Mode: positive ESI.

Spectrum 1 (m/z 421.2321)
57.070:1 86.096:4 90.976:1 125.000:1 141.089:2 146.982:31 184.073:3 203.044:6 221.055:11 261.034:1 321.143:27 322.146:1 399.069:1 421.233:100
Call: Putatively Tri(butoxyethyl)phosphate (C18H39O7P, [M+Na]+): CCCCOCCOP(=O)(OCCOCCCC)OCCOCCCC. Compound class: Organic acids and derivatives > Organic phosphoric acids and derivatives. RT 7.6 min.
Assigned peaks: m/z 141.089 C6H14NaO2+; m/z 146.982 C2H5NaO4P+; m/z 203.044 C6H13NaO4P+; m/z 221.055 C6H15NaO5P+; m/z 321.143 C12H27NaO6P+; m/z 421.233 precursor

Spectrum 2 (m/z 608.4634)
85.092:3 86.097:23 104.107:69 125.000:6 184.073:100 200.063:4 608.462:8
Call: Lipid: LPC 24:0 (C32H66NO7P, [M+H]+). RT 8.3 min.
Assigned peaks: m/z 86.097 C5H12N+; m/z 104.107 C5H14NO+; m/z 125.000 C2H6O4P+; m/z 184.073 C5H15NO4P+; m/z 608.462 precursor

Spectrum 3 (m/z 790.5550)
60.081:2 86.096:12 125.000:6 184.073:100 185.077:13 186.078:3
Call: C42H81NO10P+; most likely C42H80NO10P as [M+H]+. No structure assigned. Confidence 0.94. RT 8.4 min.
Assigned peaks: m/z 86.096 C5H12N+; m/z 125.000 C2H6O4P+; m/z 184.073 C5H15NO4P+

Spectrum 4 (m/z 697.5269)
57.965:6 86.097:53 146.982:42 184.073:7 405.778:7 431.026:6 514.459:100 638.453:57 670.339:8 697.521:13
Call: [M+Na]+ of SM 32:1;O2, C37H75N2O6P. Confidence 0.93. RT 8.5 min.
Assigned peaks: m/z 86.097 C5H12N+; m/z 146.982 C2H5NaO4P+; m/z 638.453 C34H66NNaO6P+ (C3H9N lost); m/z 697.521 precursor

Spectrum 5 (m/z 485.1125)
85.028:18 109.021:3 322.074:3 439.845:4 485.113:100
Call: Ion formula C23H21F3N2NaO3S+; adduct and structure open. This ion alone may not settle the call. Confidence 0.97. RT 8.6 min.
Assigned peaks: m/z 85.028 C4H5O2+; m/z 485.113 precursor

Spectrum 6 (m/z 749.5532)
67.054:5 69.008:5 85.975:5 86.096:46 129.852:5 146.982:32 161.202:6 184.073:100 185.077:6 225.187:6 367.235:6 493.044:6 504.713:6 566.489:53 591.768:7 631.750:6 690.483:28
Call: Ion formula C41H79N2NaO6P+; adduct and structure open. Likely class: Sphingolipids. Confidence 0.98. RT 8.6 min.
Assigned peaks: m/z 67.054 C5H7+; m/z 69.008 C2HN2O+; m/z 86.096 C5H12N+; m/z 146.982 C2H5NaO4P+; m/z 690.483 C38H70NNaO6P+ (C3H9N lost)

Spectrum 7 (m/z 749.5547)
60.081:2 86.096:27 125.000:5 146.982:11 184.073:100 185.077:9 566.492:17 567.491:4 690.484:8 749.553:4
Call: Ion formula C41H79N2NaO6P+; adduct and structure open. Likely class: Sphingolipids. Confidence 0.94. RT 9.1 min.
Assigned peaks: m/z 86.096 C5H12N+; m/z 146.982 C2H5NaO4P+; m/z 690.484 C38H70NNaO6P+ (C3H9N lost); m/z 749.553 precursor

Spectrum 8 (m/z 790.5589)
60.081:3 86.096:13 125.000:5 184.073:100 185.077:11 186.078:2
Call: C42H81NO10P+; most likely C42H80NO10P as [M+H]+. No structure assigned. Likely class: Glycerophospholipids. Confidence 0.94. RT 9.2 min.
Assigned peaks: m/z 86.096 C5H12N+; m/z 125.000 C2H6O4P+; m/z 184.073 C5H15NO4P+

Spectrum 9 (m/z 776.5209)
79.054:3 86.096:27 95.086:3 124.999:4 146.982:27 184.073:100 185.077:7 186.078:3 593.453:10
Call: Ion formula C42H76NNaO8P+; adduct and structure open. Likely class: Glycerophospholipids. Confidence 0.99. RT 9.2 min.
Assigned peaks: m/z 86.096 C5H12N+; m/z 146.982 C2H5NaO4P+

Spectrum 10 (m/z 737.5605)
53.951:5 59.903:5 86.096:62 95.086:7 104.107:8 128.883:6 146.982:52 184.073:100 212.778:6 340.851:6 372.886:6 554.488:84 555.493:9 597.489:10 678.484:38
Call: Ion formula C40H79N2NaO6P+; adduct and structure open. Confidence 0.99. RT 9.2 min.
Assigned peaks: m/z 86.096 C5H12N+; m/z 95.086 C7H11+; m/z 104.107 C5H14NO+; m/z 146.982 C2H5NaO4P+; m/z 678.484 C37H70NNaO6P+ (C3H9N lost)

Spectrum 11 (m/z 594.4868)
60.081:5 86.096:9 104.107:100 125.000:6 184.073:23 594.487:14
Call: Ion formula C32H69NO6P+; adduct and structure open. Likely class: Glycerophospholipids. Confidence 1.00. RT 9.3 min.
Assigned peaks: m/z 60.081 C3H10N+; m/z 86.096 C5H12N+; m/z 104.107 C5H14NO+; m/z 125.000 C2H6O4P+; m/z 184.073 C5H15NO4P+; m/z 594.487 precursor

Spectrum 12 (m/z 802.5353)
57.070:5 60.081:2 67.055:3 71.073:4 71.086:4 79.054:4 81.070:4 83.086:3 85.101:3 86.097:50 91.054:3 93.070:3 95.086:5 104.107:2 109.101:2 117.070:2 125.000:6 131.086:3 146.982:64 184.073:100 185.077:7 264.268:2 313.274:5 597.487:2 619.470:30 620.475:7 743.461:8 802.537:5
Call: Ion formula C44H78NNaO8P+; adduct and structure open. Likely class: Glycerophospholipids. Confidence 0.97. RT 9.6 min.
Assigned peaks: m/z 57.070 C4H9+; m/z 71.086 C5H11+; m/z 81.070 C6H9+; m/z 86.097 C5H12N+; m/z 95.086 C7H11+; m/z 146.982 C2H5NaO4P+; m/z 313.274 C19H37O3+; m/z 743.461 C41H69NaO8P+ (C3H9N lost); m/z 802.537 precursor

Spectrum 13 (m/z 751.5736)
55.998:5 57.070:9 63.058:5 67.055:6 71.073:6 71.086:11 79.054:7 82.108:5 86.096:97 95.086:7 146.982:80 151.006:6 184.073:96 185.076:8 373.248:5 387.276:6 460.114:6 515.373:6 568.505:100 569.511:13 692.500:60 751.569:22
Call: Ion formula C41H81N2NaO6P+; adduct and structure open. Confidence 0.99. RT 9.9 min.
Assigned peaks: m/z 57.070 C4H9+; m/z 67.055 C5H7+; m/z 71.086 C5H11+; m/z 79.054 C6H7+; m/z 86.096 C5H12N+; m/z 95.086 C7H11+; m/z 146.982 C2H5NaO4P+; m/z 692.500 C38H72NNaO6P+ (C3H9N lost); m/z 751.569 precursor

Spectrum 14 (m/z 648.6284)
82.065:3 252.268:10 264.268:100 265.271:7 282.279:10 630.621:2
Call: ceramide; Cer 18:1;O2/24:1; C42H81NO3; [M+H]+. RT 12.0 min.
Assigned peaks: m/z 252.268 C17H34N+; m/z 264.268 C18H34N+; m/z 282.279 C18H36NO+

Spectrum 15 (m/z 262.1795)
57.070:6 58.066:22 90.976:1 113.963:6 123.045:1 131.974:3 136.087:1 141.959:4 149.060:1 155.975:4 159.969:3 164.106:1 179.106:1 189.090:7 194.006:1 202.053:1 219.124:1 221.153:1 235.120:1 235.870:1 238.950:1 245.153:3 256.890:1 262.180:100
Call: C16H24NO2+; most likely C16H23NO2 as [M+H]+. No structure assigned. Confidence 0.91. RT 12.8 min.
Assigned peaks: m/z 57.070 C4H9+; m/z 58.066 C3H8N+; m/z 149.060 C9H9O2+; m/z 179.106 C11H15O2+ (C5H9N lost); m/z 189.090 C12H13O2+ (C4H11N lost); m/z 245.153 C16H21O2+ (NH3 lost); m/z 262.180 precursor
Ranked candidates for C16H25NO3 [M+H-H2O]+: Axomadol, COc1cccc(C2(O)CC(O)CCC2CN(C)C)c1, p=13%; not listed, p=87%

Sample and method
MS platform: Q Exactive
Sample: run type: blank; method: Kinetex 1.7 um C18
Dataset: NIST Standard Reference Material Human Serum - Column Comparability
Keywords: GNPS, NIST, Serum, Chromatography
